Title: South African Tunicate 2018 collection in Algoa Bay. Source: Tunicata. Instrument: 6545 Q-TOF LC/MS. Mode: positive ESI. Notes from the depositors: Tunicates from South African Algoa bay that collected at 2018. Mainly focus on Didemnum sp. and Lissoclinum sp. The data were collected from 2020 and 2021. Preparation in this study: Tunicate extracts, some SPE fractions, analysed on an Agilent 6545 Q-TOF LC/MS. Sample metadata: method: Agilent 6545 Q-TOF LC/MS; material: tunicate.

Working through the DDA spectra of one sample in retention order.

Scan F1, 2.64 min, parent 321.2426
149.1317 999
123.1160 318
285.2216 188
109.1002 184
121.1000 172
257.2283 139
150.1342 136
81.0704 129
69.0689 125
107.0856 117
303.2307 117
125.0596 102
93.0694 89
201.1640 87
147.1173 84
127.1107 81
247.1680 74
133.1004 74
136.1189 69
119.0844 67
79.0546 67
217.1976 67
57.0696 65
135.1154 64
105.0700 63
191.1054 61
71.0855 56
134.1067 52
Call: Ion formula C20H33O3+; adduct and structure open. Confidence 1.00.
Peaks: 57.0696: C4H9+; 69.0689: C5H9+; 71.0855: C5H11+; 79.0546: C6H7+; 81.0704: C6H9+; 93.0694: C7H9+; 105.0700: C8H9+; 107.0856: C8H11+; 109.1002: C8H13+; 123.1160: C9H15+; 125.0596: C7H9O2+; 127.1107: C8H15O+; 133.1004: C10H13+; 147.1173: C11H15+; 149.1317: C11H17+; 201.1640: C15H21+; 247.1680: C16H23O2+ (loss of C4H10O); 285.2216: C20H29O+ (loss of 2 H2O); 303.2307: C20H31O2+ (loss of H2O)

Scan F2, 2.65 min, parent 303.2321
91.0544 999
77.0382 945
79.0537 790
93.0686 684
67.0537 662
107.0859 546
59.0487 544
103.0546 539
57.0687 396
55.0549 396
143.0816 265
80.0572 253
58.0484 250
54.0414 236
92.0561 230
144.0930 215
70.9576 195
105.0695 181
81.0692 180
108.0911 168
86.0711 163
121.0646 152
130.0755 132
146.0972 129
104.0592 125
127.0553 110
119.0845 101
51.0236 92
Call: Ion formula C20H31O2+; adduct and structure open. Confidence 1.00.
Peaks: 51.0236: C4H3+; 55.0549: C4H7+; 59.0487: C3H7O+; 67.0537: C5H7+; 77.0382: C6H5+; 79.0537: C6H7+; 81.0692: C6H9+; 91.0544: C7H7+; 103.0546: C8H7+; 105.0695: C8H9+; 107.0859: C8H11+; 119.0845: C9H11+; 121.0646: C8H9O+; 144.0930: C11H12+•
Structure candidates for C20H30O2 [M+H]+, most likely first: Mibolerone, CC1CC2=CC(=O)CCC2C2CCC3(C)C(CCC3(C)O)C12 10%; other 90%

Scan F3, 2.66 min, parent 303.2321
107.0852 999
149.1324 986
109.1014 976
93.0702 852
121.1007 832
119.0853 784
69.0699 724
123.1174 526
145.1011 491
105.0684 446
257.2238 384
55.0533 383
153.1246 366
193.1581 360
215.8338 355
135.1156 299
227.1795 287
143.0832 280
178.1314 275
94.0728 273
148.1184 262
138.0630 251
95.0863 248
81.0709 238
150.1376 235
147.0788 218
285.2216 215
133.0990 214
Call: Ion formula C20H31O2+; adduct and structure open. Confidence 1.00.
Peaks: 55.0533: C4H7+; 69.0699: C5H9+; 93.0702: C7H9+; 95.0863: C7H11+; 107.0852: C8H11+; 109.1014: C8H13+; 119.0853: C9H11+; 121.1007: C9H13+; 123.1174: C9H15+; 145.1011: C11H13+; 149.1324: C11H17+; 193.1581: C13H21O+; 227.1795: C17H23+ (loss of C3H8O2); 285.2216: C20H29O+ (loss of H2O)

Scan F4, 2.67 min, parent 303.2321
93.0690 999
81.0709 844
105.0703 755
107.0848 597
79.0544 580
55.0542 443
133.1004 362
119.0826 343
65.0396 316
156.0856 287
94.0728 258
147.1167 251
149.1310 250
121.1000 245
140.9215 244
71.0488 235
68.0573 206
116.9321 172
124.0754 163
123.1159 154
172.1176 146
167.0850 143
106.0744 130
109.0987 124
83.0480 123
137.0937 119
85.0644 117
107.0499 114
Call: Ion formula C20H31O2+; adduct and structure open. Confidence 1.00.
Peaks: 55.0542: C4H7+; 71.0488: C4H7O+; 79.0544: C6H7+; 85.0644: C5H9O+; 93.0690: C7H9+; 105.0703: C8H9+; 107.0499: C7H7O+; 107.0848: C8H11+; 123.1159: C9H15+; 133.1004: C10H13+; 147.1167: C11H15+
Structure candidates for C20H30O2 [M+H]+, most likely first: Mibolerone, CC1CC2=CC(=O)CCC2C2CCC3(C)C(CCC3(C)O)C12 10%; C=CC1(C)C=C2CCC3C(C)(C(=O)O)CCCC3(C)C2CC1 4%; other 86%

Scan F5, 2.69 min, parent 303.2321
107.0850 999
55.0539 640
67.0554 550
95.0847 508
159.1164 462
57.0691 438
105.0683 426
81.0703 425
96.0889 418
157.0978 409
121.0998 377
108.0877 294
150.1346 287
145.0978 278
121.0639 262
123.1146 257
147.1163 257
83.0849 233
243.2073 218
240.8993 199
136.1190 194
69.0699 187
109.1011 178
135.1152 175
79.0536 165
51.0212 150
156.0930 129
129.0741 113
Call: Ion formula C20H31O2+; adduct and structure open. Confidence 1.00.
Peaks: 55.0539: C4H7+; 57.0691: C4H9+; 69.0699: C5H9+; 79.0536: C6H7+; 81.0703: C6H9+; 83.0849: C6H11+; 95.0847: C7H11+; 107.0850: C8H11+; 109.1011: C8H13+; 121.0639: C8H9O+; 147.1163: C11H15+; 156.0930: C12H12+•; 159.1164: C12H15+

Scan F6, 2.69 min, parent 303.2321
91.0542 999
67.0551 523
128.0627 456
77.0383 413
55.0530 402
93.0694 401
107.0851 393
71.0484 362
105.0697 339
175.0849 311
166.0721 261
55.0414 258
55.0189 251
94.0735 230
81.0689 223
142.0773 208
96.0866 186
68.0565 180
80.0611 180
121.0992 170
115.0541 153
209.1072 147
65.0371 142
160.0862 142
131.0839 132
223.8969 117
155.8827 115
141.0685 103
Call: Ion formula C20H31O2+; adduct and structure open. Confidence 1.00.
Peaks: 67.0551: C5H7+; 71.0484: C4H7O+; 77.0383: C6H5+; 81.0689: C6H9+; 91.0542: C7H7+; 93.0694: C7H9+; 105.0697: C8H9+; 107.0851: C8H11+; 115.0541: C9H7+; 128.0627: C10H8+•; 142.0773: C11H10+•

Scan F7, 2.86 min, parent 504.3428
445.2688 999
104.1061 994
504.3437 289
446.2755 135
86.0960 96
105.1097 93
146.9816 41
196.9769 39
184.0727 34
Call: Ion formula C24H52NNaO6P+; adduct and structure open. Confidence 1.00.
Peaks: 86.0960: C5H12N+; 104.1061: C5H14NO+; 146.9816: C2H5NaO4P+; 445.2688: C21H43NaO6P+ (loss of C3H9N); 504.3437: C24H52NNaO6P+ precursor

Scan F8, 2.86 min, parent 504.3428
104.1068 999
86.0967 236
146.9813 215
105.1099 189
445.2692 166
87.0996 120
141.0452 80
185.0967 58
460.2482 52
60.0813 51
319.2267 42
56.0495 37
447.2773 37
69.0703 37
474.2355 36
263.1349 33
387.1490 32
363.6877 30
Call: Ion formula C24H52NNaO6P+; adduct and structure open. Confidence 1.00.
Peaks: 60.0813: C3H10N+; 86.0967: C5H12N+; 104.1068: C5H14NO+; 146.9813: C2H5NaO4P+; 185.0967: C13H13O+; 445.2692: C21H43NaO6P+ (loss of C3H9N)

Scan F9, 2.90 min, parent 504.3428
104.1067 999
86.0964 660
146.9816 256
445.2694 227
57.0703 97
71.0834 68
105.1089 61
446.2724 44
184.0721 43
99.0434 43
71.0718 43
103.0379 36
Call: Ion formula C24H52NNaO6P+; adduct and structure open. Confidence 1.00.
Peaks: 57.0703: C4H9+; 86.0964: C5H12N+; 99.0434: C5H7O2+; 104.1067: C5H14NO+; 146.9816: C2H5NaO4P+; 445.2694: C21H43NaO6P+ (loss of C3H9N)

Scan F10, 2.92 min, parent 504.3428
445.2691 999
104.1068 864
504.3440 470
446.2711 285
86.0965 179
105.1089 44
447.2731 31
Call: Ion formula C24H52NNaO6P+; adduct and structure open. Confidence 1.00.
Peaks: 86.0965: C5H12N+; 104.1068: C5H14NO+; 445.2691: C21H43NaO6P+ (loss of C3H9N); 504.3440: C24H52NNaO6P+ precursor

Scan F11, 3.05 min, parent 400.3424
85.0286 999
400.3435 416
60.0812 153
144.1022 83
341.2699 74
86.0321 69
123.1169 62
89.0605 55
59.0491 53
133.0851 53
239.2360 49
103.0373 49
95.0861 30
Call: Level 3: CAR 16:0 | C23H45NO4 | [M+H]+. The spectrum gives chain length, not branching or attachment site.
Peaks: 59.0491: C3H7O+; 60.0812: C3H10N+; 85.0286: C4H5O2+; 123.1169: C9H15+; 144.1022: C7H14NO2+; 239.2360: C16H31O+; 341.2699: C20H37O4+ (loss of C3H9N); 400.3435: C23H46NO4+ precursor

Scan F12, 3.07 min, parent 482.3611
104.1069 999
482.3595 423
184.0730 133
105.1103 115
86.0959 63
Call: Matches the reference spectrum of LPC O-16:0: C24H52NO6P, ion [M+H]+. Branching and the place of the chain on the backbone are not determined.
Peaks: 86.0959: C5H12N+; 104.1069: C5H14NO+; 482.3595: C24H53NO6P+ precursor

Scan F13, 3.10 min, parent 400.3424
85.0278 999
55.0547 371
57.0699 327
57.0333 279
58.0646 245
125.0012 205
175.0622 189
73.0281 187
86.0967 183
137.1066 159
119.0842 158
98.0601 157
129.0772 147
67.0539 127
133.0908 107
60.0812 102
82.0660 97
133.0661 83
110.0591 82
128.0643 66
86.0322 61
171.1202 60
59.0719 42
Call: Ion formula C23H46NO4+; adduct and structure open. Likely class: Fatty Acyls. Confidence 0.99.
Peaks: 55.0547: C4H7+; 57.0333: C3H5O+; 57.0699: C4H9+; 58.0646: C3H8N+; 60.0812: C3H10N+; 67.0539: C5H7+; 73.0281: C3H5O2+; 82.0660: C5H8N+; 85.0278: C4H5O2+; 86.0967: C5H12N+; 98.0601: C5H8NO+; 110.0591: C6H8NO+

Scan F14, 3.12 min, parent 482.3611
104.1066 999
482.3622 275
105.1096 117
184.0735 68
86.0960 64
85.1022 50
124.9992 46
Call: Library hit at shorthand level: LPC O-16:0 | C24H52NO6P | [M+H]+. The spectrum gives chain length, not branching or attachment site.
Peaks: 86.0960: C5H12N+; 104.1066: C5H14NO+; 124.9992: C2H6O4P+; 482.3622: C24H53NO6P+ precursor

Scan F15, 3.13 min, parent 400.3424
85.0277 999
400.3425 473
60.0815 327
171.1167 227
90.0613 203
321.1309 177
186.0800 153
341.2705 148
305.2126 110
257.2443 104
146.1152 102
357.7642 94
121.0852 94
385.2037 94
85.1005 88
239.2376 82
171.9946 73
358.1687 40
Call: Fragments are those of a acylcarnitine. Mass fits CAR 16:0, C23H45NO4, as [M+H]+.
Peaks: 60.0815: C3H10N+; 85.0277: C4H5O2+; 85.1005: C6H13+; 121.0852: C5H13O3+; 171.1167: C13H15+; 239.2376: C16H31O+; 400.3425: C23H46NO4+ precursor

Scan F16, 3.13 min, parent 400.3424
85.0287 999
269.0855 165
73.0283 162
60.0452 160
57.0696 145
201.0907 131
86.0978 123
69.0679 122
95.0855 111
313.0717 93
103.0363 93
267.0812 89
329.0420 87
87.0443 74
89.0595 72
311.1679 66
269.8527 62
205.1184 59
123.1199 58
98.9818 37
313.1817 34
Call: Ion formula C23H46NO4+; adduct and structure open. Confidence 0.99.
Peaks: 57.0696: C4H9+; 60.0452: C2H6NO+; 73.0283: C3H5O2+; 85.0287: C4H5O2+; 87.0443: C4H7O2+; 95.0855: C7H11+

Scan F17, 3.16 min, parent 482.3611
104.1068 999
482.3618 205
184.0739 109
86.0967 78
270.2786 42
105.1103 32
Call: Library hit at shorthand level: LPC O-16:0 | C24H52NO6P | [M+H]+. The spectrum gives chain length, not branching or attachment site.
Peaks: 86.0967: C5H12N+; 104.1068: C5H14NO+; 482.3618: C24H53NO6P+ precursor

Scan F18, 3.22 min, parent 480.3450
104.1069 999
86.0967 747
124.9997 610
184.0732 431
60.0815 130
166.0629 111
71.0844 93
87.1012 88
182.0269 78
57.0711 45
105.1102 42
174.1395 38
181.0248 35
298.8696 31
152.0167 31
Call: Ion C24H51NO6P+, likely [M+H]+ of C24H50NO6P; structure open. Confidence 0.93.
Peaks: 60.0815: C3H10N+; 86.0967: C5H12N+; 104.1069: C5H14NO+; 124.9997: C2H6O4P+; 166.0629: C5H13NO3P+

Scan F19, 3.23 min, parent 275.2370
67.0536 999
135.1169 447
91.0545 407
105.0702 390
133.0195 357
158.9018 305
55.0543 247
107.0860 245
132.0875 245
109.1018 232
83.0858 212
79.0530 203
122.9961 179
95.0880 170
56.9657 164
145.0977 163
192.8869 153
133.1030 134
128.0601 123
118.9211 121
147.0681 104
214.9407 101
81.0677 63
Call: Ion formula C19H31O+; adduct and structure open. Confidence 0.98.
Peaks: 55.0543: C4H7+; 67.0536: C5H7+; 83.0858: C6H11+; 91.0545: C7H7+; 105.0702: C8H9+; 107.0860: C8H11+; 109.1018: C8H13+; 135.1169: C10H15+
Structure candidates, most likely first: CC12CCCC1C1CCC3CC(=O)CCC3(C)C1CC2 as [M+H]+ 12%; Androstane-3,17-diol, CC12CCC3C(CCC4CC(O)CCC43C)C1CCC2O as [M+H-H2O]+ 6%; other 82%

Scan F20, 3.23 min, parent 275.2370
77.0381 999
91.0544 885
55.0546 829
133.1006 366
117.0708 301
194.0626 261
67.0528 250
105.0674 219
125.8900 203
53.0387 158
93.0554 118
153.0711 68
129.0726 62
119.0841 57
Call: Ion formula C19H31O+; adduct and structure open. Confidence 0.99.
Peaks: 53.0387: C4H5+; 55.0546: C4H7+; 77.0381: C6H5+; 91.0544: C7H7+; 117.0708: C9H9+; 133.1006: C10H13+

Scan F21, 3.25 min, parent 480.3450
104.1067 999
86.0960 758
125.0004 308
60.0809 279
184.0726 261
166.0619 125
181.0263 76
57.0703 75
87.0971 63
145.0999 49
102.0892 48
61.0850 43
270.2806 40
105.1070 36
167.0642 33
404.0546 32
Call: Ion C24H51NO6P+, likely [M+H]+ of C24H50NO6P; structure open. Confidence 0.93.
Peaks: 57.0703: C4H9+; 60.0809: C3H10N+; 86.0960: C5H12N+; 104.1067: C5H14NO+; 125.0004: C2H6O4P+; 166.0619: C5H13NO3P+; 181.0263: C5H10O5P+

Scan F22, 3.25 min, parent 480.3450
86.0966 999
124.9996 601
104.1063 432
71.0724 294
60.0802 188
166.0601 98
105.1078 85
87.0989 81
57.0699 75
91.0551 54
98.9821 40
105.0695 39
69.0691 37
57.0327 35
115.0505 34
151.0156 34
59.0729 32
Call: Ion formula C24H51NO6P+; adduct and structure open. Confidence 1.00.
Peaks: 57.0699: C4H9+; 60.0802: C3H10N+; 86.0966: C5H12N+; 91.0551: C7H7+; 104.1063: C5H14NO+; 124.9996: C2H6O4P+
